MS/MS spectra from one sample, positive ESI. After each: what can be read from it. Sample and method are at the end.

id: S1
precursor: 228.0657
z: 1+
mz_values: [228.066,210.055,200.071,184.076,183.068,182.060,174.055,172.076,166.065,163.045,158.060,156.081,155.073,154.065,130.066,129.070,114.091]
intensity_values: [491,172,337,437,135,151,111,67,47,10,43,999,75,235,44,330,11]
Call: C13H10NO3+ fits the precursor and fragments; [M+H]+ of C13H9NO3. Structure not assigned. CE 27.5.
Peak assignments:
  129.070 C10H9+ (loss of C3HNO3)
  130.066 C9H8N+ (loss of C4H2O3)
  154.065 C11H8N+ (loss of C2H2O3)
  156.081 C11H10N+ (loss of C2O3)
  158.060 C10H8NO+ (loss of C3H2O2)
  166.065 C12H8N+ (loss of CH2O3)
  172.076 C11H10NO+ (loss of C2O2)
  174.055 C10H8NO2+ (loss of C3H2O)
  182.060 C12H8NO+ (loss of CH2O2)
  183.068 C12H9NO+•
  184.076 C12H10NO+ (loss of CO2)
  200.071 C12H10NO2+ (loss of CO)
  210.055 C13H8NO2+ (loss of H2O)
  228.066 C13H10NO3+ precursor

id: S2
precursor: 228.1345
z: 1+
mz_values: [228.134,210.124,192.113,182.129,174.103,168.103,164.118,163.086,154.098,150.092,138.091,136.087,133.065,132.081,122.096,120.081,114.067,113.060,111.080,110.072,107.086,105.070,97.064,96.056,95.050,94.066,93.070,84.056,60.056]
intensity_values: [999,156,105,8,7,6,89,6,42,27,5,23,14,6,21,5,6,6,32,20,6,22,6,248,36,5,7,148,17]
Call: C10H18N3O3+; most likely C10H17N3O3 as [M+H]+. No structure assigned. CE 27.5.
Peak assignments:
  84.056 C3H6N3+ (loss of C7H12O3)
  95.050 C6H7O+ (loss of C4H11N3O2)
  96.056 C4H6N3+ (loss of C6H12O3)
  105.070 C8H9+ (loss of C2H9N3O3)
  110.072 C5H8N3+ (loss of C5H10O3)
  122.096 C8H12N+ (loss of C2H6N2O3)
  133.065 C9H9O+ (loss of CH9N3O2)
  136.087 C7H10N3+ (loss of C3H8O3)
  150.092 C9H12NO+ (loss of CH6N2O2)
  154.098 C7H12N3O+ (loss of C3H6O2)
  164.118 C9H14N3+ (loss of CH2O2 + H2O)
  192.113 C10H14N3O+ (loss of 2 H2O)
  210.124 C10H16N3O2+ (loss of H2O)
  228.134 C10H18N3O3+ precursor

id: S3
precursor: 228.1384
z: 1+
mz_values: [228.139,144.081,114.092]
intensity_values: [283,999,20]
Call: C15H18NO+; most likely C15H17NO as [M+H]+. No structure assigned. CE 27.5.
Peak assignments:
  144.081 C10H10N+ (loss of C5H8O)
  228.139 C15H18NO+ precursor
Structure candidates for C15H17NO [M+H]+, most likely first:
  3-methyl-N-naphthalen-2-ylbutanamide, CC(C)CC(=O)Nc1ccc2ccccc2c1 0.08
  2-[(5-methyl-1H-indol-3-yl)methyl]cyclopentan-1-one, Cc1ccc2[nH]cc(CC3CCCC3=O)c2c1 0.04
  not listed 0.88

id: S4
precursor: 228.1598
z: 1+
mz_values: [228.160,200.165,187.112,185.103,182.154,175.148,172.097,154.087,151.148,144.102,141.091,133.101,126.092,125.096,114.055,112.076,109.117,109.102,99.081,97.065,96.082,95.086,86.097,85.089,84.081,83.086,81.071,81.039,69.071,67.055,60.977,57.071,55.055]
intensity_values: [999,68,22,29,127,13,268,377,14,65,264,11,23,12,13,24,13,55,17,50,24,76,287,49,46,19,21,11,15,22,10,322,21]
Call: Ion formula C12H22NO3+; adduct and structure open. CE 27.5.
Peak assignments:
  55.055 C4H7+ (loss of C8H15NO3)
  57.071 C4H9+ (loss of C8H13NO3)
  67.055 C5H7+ (loss of C7H15NO3)
  81.071 C6H9+ (loss of C6H13NO3)
  83.086 C6H11+ (loss of C6H11NO3)
  84.081 C5H10N+ (loss of C7H12O3)
  86.097 C5H12N+ (loss of C7H10O3)
  95.086 C7H11+ (loss of C5H11NO3)
  96.082 C6H10N+ (loss of C6H12O3)
  97.065 C6H9O+ (loss of C6H13NO2)
  99.081 C6H11O+ (loss of C6H11NO2)
  109.102 C8H13+ (loss of C4H9NO3)
  112.076 C6H10NO+ (loss of C6H12O2)
  126.092 C7H12NO+ (loss of C5H10O2)
  141.091 C8H13O2+ (loss of C4H9NO)
  144.102 C7H14NO2+ (loss of C5H8O)
  154.087 C8H12NO2+ (loss of C4H10O)
  172.097 C8H14NO3+ (loss of C4H8)
  182.154 C11H20NO+ (loss of CH2O2)
  200.165 C11H22NO2+ (loss of CO)
  228.160 C12H22NO3+ precursor

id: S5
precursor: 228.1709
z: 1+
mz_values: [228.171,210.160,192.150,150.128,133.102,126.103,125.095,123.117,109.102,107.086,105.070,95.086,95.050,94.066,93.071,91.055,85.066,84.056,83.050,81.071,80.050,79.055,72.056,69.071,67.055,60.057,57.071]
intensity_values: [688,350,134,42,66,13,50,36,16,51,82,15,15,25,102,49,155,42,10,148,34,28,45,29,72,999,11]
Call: Best ion formula, uncertain: C11H22N3O2+. CE 27.5.
Peak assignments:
  67.055 C5H7+ (loss of C6H15N3O2)
  81.071 C6H9+ (loss of C5H13N3O2)
  84.056 C3H6N3+ (loss of C8H16O2)
  85.066 C5H9O+ (loss of C6H13N3O)
  91.055 C7H7+ (loss of C4H15N3O2)
  93.071 C7H9+ (loss of C4H13N3O2)
  105.070 C8H9+ (loss of C3H13N3O2)
  107.086 C8H11+ (loss of C3H11N3O2)
  133.102 C10H13+ (loss of CH9N3O2)
  150.128 C10H16N+ (loss of CH6N2O2)
  192.150 C11H18N3+ (loss of 2 H2O)
  210.160 C11H20N3O+ (loss of H2O)
  228.171 C11H22N3O2+ precursor

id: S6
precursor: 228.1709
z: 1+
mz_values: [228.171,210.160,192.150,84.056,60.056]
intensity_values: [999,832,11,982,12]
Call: C11H22N3O2+; most likely C11H21N3O2 as [M+H]+. No structure assigned. CE 27.5.
Peak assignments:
  84.056 C3H6N3+ (loss of C8H16O2)
  210.160 C11H20N3O+ (loss of H2O)
  228.171 C11H22N3O2+ precursor

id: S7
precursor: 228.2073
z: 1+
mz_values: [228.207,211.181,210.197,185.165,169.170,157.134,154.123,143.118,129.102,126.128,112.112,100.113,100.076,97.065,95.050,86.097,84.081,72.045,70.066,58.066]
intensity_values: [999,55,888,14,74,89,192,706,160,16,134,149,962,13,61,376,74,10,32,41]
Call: C12H26N3O+; most likely C12H25N3O as [M+H]+. No structure assigned. CE 27.5.
Peak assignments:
  58.066 C3H8N+ (loss of C9H18N2O)
  84.081 C5H10N+ (loss of C7H16N2O)
  86.097 C5H12N+ (loss of C7H14N2O)
  95.050 C6H7O+ (loss of C6H19N3)
  100.076 C5H10NO+ (loss of C7H16N2)
  100.113 C6H14N+ (loss of C6H12N2O)
  112.112 C7H14N+ (loss of C5H12N2O)
  129.102 C6H13N2O+ (loss of C6H13N)
  143.118 C7H15N2O+ (loss of C5H11N)
  154.123 C9H16NO+ (loss of C3H10N2)
  157.134 C8H17N2O+ (loss of C4H9N)
  169.170 C10H21N2+ (loss of C2H5NO)
  210.197 C12H24N3+ (loss of H2O)
  211.181 C12H23N2O+ (loss of NH3)
  228.207 C12H26N3O+ precursor

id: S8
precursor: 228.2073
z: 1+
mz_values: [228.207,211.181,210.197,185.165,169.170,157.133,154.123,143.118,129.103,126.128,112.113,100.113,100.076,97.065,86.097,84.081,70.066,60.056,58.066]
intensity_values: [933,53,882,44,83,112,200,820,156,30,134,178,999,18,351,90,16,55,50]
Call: C12H26N3O+; most likely C12H25N3O as [M+H]+. No structure assigned. CE 27.5.
Peak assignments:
  58.066 C3H8N+ (loss of C9H18N2O)
  84.081 C5H10N+ (loss of C7H16N2O)
  86.097 C5H12N+ (loss of C7H14N2O)
  100.076 C5H10NO+ (loss of C7H16N2)
  100.113 C6H14N+ (loss of C6H12N2O)
  112.113 C7H14N+ (loss of C5H12N2O)
  129.103 C6H13N2O+ (loss of C6H13N)
  143.118 C7H15N2O+ (loss of C5H11N)
  154.123 C9H16NO+ (loss of C3H10N2)
  157.133 C8H17N2O+ (loss of C4H9N)
  169.170 C10H21N2+ (loss of C2H5NO)
  185.165 C10H21N2O+ (loss of C2H5N)
  210.197 C12H24N3+ (loss of H2O)
  211.181 C12H23N2O+ (loss of NH3)
  228.207 C12H26N3O+ precursor

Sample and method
Study organism: Selaginella moellendorffii
MS platform: Q Exactive
Study: Reference metabolome of Selaginella moellendorffii, several tissues, redundant spectra removed
